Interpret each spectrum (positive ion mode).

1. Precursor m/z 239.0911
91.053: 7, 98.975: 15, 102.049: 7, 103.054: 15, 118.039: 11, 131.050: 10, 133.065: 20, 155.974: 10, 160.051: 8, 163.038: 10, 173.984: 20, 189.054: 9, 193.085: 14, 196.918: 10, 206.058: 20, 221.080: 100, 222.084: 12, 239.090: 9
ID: C12H15O5+; most likely C12H14O5 as [M+H]+. No structure assigned. RT = 9.4 min.
Candidates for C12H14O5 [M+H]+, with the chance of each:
COc1cc2c(c(O)c1OC)C(=O)OC(C)C2, p=0.05
COc1cc2c(c(OC)c1O)C(=O)OC(C)C2 (in silico), p=0.05
other, p=0.90
Peak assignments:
91.053: C7H7+
103.054: C8H7+
131.050: C9H7O+
133.065: C9H9O+
163.038: C9H7O3+ (loss of C3H8O2)
189.054: C11H9O3+ (loss of CH6O2)
206.058: C11H10O4+•
221.080: C12H13O4+ (loss of H2O)
239.090: C12H15O5+ precursor

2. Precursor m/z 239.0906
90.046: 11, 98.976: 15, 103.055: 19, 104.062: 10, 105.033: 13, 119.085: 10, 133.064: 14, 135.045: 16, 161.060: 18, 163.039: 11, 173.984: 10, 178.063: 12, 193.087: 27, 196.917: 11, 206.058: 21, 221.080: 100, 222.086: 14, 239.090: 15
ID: C12H15O5+; most likely C12H14O5 as [M+H]+. No structure assigned. RT = 9.4 min.
Peak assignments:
90.046: C7H6+•
103.055: C8H7+
104.062: C8H8+•
105.033: C7H5O+
119.085: C9H11+
133.064: C9H9O+
135.045: C8H7O2+
161.060: C10H9O2+ (loss of C2H6O3)
163.039: C9H7O3+ (loss of C3H8O2)
178.063: C10H10O3+•
193.087: C11H13O3+ (loss of CH2O2)
206.058: C11H10O4+•
221.080: C12H13O4+ (loss of H2O)
239.090: C12H15O5+ precursor

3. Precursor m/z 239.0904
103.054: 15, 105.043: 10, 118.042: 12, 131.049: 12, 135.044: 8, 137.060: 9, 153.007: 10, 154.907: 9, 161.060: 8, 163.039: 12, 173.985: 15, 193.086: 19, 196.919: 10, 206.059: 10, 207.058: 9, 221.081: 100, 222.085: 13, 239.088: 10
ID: The ion is C12H15O5+. RT = 9.4 min.
Candidates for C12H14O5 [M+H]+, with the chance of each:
3,4,5-Trimethoxycinnamic acid, COc1cc(C=CC(=O)O)cc(OC)c1OC, p=0.06
COc1cc2c(c(O)c1OC)C(=O)OC(C)C2, p=0.05
COc1cc2c(c(OC)c1C(=O)O)OC(C)C2, p=0.04
other, p=0.85
Peak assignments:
103.054: C8H7+
118.042: C8H6O+•
131.049: C9H7O+
135.044: C8H7O2+
137.060: C8H9O2+
161.060: C10H9O2+ (loss of C2H6O3)
163.039: C9H7O3+ (loss of C3H8O2)
193.086: C11H13O3+ (loss of CH2O2)
221.081: C12H13O4+ (loss of H2O)

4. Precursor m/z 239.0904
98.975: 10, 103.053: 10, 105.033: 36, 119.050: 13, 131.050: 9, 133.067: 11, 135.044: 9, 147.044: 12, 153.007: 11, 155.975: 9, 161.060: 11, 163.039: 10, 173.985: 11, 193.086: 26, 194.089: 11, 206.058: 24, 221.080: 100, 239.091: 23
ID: The ion is C12H15O5+. RT = 9.1 min.
Peak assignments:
103.053: C8H7+
105.033: C7H5O+
119.050: C8H7O+
135.044: C8H7O2+
147.044: C9H7O2+ (loss of C3H8O3)
161.060: C10H9O2+ (loss of C2H6O3)
163.039: C9H7O3+ (loss of C3H8O2)
193.086: C11H13O3+ (loss of CH2O2)
206.058: C11H10O4+•
221.080: C12H13O4+ (loss of H2O)
239.091: C12H15O5+ precursor

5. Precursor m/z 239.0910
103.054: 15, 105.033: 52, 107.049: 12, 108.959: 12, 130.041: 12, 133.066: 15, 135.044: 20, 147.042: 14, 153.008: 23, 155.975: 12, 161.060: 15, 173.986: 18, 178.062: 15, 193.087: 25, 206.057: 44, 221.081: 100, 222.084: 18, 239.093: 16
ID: The ion is C12H15O5+. RT = 9.1 min.
Peak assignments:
103.054: C8H7+
105.033: C7H5O+
107.049: C7H7O+
130.041: C9H6O+•
133.066: C9H9O+
135.044: C8H7O2+
161.060: C10H9O2+ (loss of C2H6O3)
178.062: C10H10O3+•
193.087: C11H13O3+ (loss of CH2O2)
206.057: C11H10O4+•
221.081: C12H13O4+ (loss of H2O)
239.093: C12H15O5+ precursor

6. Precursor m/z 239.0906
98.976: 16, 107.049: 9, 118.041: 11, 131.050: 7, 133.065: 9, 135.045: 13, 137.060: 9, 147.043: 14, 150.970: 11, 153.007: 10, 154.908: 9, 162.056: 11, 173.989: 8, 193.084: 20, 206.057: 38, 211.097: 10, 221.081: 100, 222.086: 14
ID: The ion is C12H15O5+. RT = 8.8 min.
Peak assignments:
107.049: C7H7O+
118.041: C8H6O+•
133.065: C9H9O+
135.045: C8H7O2+
137.060: C8H9O2+
147.043: C9H7O2+ (loss of C3H8O3)
206.057: C11H10O4+•
211.097: C11H15O4+ (loss of CO)
221.081: C12H13O4+ (loss of H2O)

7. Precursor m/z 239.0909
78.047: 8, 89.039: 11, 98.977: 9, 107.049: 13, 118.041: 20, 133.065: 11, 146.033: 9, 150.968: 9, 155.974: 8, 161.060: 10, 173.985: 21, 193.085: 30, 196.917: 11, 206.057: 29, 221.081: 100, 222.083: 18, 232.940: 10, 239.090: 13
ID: C12H15O5+; most likely C12H14O5 as [M+H]+. No structure assigned. RT = 9.8 min.
Candidates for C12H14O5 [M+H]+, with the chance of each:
COc1cc2c(c(O)c1OC)C(=O)OC(C)C2, p=0.05
COc1cc2c(c(OC)c1O)C(=O)OC(C)C2 (in silico), p=0.05
other, p=0.90
Peak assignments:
89.039: C7H5+
107.049: C7H7O+
118.041: C8H6O+•
133.065: C9H9O+
161.060: C10H9O2+ (loss of C2H6O3)
193.085: C11H13O3+ (loss of CH2O2)
206.057: C11H10O4+•
221.081: C12H13O4+ (loss of H2O)
239.090: C12H15O5+ precursor

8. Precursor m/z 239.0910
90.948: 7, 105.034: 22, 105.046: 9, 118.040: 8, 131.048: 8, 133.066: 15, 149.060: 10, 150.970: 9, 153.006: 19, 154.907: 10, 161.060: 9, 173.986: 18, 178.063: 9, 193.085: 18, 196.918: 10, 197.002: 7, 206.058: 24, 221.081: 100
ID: C12H15O5+; most likely C12H14O5 as [M+H]+. No structure assigned. RT = 9.1 min.
Candidates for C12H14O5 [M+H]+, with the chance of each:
COc1cc2c(c(O)c1OC)C(=O)OC(C)C2, p=0.05
COc1cc2c(c(OC)c1O)C(=O)OC(C)C2 (in silico), p=0.05
other, p=0.90
Peak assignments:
105.034: C7H5O+
131.048: C9H7O+
133.066: C9H9O+
149.060: C9H9O2+ (loss of C3H6O3)
161.060: C10H9O2+ (loss of C2H6O3)
193.085: C11H13O3+ (loss of CH2O2)
206.058: C11H10O4+•
221.081: C12H13O4+ (loss of H2O)

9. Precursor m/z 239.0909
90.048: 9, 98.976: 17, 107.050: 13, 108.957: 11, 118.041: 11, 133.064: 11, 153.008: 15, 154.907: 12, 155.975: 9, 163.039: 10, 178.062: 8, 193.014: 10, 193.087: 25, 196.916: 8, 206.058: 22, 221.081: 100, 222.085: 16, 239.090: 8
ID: The ion is C12H15O5+. RT = 9.8 min.
Peak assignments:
107.050: C7H7O+
118.041: C8H6O+•
133.064: C9H9O+
163.039: C9H7O3+ (loss of C3H8O2)
193.087: C11H13O3+ (loss of CH2O2)
206.058: C11H10O4+•
221.081: C12H13O4+ (loss of H2O)
239.090: C12H15O5+ precursor

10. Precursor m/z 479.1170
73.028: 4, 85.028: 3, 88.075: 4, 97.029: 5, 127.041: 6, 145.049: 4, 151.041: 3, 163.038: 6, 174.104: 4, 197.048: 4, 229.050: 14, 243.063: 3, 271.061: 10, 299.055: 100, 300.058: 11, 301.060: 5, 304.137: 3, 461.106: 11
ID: The ion is C22H23O12+. RT = 9.3 min.
Peak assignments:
97.029: C5H5O2+
163.038: C9H7O3+
229.050: C13H9O4+
299.055: C16H11O6+
461.106: C22H21O11+ (loss of H2O)

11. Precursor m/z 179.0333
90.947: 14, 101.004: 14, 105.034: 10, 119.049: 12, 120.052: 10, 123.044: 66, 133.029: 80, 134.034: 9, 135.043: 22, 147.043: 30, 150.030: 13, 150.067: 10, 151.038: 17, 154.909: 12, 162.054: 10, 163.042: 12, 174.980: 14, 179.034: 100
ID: The ion is C9H7O4+. RT = 9.5 min.
Peak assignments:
105.034: C7H5O+ (loss of C2H2O3)
123.044: C7H7O2+ (loss of C2O2)
133.029: C8H5O2+ (loss of CH2O2)
135.043: C8H7O2+ (loss of CO2)
150.030: C8H6O3+•
179.034: C9H7O4+ precursor

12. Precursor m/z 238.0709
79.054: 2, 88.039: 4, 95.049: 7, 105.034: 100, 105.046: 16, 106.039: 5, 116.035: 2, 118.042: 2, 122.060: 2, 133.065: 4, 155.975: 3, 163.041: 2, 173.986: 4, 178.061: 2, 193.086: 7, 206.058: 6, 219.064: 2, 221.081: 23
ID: The ion is C11H12NO5+. RT = 8.9 min.
Peak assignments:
88.039: C3H6NO2+
95.049: C6H7O+
105.034: C7H5O+

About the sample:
Sample origin: Stereospermum acuminatissimum
Study design: Dereplication of iridoid-type compounds in an extract of Stereospermum acuminatissimum using GNPS molecular networking.
Data set: extraction of irridoids from stereospermum genus.
